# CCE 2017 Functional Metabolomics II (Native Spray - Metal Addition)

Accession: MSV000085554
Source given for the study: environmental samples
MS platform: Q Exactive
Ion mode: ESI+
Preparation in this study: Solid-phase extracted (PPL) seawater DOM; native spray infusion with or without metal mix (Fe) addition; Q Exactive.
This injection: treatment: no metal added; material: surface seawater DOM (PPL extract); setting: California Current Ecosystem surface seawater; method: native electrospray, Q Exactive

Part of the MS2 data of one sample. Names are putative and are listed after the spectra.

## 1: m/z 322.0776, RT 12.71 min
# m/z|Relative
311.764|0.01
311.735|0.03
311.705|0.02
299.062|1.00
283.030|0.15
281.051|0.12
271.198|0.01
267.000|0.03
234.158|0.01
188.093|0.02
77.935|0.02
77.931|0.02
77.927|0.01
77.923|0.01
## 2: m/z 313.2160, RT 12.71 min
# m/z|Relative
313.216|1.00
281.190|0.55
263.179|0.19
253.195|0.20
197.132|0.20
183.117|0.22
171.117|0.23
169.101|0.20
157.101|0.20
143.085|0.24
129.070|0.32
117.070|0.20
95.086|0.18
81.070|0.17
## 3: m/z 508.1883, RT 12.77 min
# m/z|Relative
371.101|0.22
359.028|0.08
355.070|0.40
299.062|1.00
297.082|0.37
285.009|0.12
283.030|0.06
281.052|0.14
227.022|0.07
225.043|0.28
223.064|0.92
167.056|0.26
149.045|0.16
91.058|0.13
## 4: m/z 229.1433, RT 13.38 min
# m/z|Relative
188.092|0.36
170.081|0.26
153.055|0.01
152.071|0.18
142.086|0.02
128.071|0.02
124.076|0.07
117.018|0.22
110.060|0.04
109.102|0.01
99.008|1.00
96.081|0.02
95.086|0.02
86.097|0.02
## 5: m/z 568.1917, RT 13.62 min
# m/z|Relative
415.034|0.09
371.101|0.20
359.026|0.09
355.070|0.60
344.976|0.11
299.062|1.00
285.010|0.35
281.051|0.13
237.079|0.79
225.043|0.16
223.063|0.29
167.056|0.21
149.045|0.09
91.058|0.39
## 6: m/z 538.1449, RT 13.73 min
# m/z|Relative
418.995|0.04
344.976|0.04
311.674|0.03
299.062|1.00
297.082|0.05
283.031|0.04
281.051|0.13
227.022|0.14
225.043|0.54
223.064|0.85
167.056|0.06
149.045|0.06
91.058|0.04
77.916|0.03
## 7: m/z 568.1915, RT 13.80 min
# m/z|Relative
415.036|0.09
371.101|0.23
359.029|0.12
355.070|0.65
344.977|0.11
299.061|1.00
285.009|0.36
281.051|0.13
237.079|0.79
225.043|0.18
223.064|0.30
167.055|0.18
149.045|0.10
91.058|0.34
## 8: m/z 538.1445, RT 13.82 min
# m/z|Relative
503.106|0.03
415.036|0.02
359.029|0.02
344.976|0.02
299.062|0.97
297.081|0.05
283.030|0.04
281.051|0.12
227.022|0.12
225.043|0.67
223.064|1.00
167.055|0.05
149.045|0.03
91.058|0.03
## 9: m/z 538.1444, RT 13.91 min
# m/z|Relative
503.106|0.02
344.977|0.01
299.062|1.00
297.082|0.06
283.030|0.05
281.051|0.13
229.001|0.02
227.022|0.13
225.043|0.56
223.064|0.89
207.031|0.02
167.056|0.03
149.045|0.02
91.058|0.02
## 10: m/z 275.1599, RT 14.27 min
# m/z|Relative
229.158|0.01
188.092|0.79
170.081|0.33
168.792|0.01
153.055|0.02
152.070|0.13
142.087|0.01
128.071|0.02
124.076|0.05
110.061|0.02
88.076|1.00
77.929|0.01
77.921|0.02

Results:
1 (322.0776): Unassigned.
2 (313.2160): Unassigned.
3 (508.1883): Unassigned.
4 (229.1433): Likely formula C12H20O4 ([M+H]+, ion C12H21O4+). Likely class: Fatty Acyls. Confidence 0.94.
Possible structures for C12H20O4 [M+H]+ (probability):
  Dibutyl maleate, CCCCOC(=O)C=CC(=O)OCCCC 20%
  bis(2-methylpropyl) (E)-but-2-enedioate, CC(C)COC(=O)C=CC(=O)OCC(C)C 9%
  something else 71%
Assigned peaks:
  99.008: C4H3O3+
  117.018: C4H5O4+
5 (568.1917): No annotation.
6 (538.1449): No annotation.
7 (568.1915): Unassigned.
8 (538.1445): No confident match or formula.
9 (538.1444): No confident match or formula.
10 (275.1599): Ion formula probably C12H23N2O5+.
Assigned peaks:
  88.076: C4H10NO+
  124.076: C7H10NO+
  170.081: C8H12NO3+
  188.092: C8H14NO4+ (C4H9NO lost)
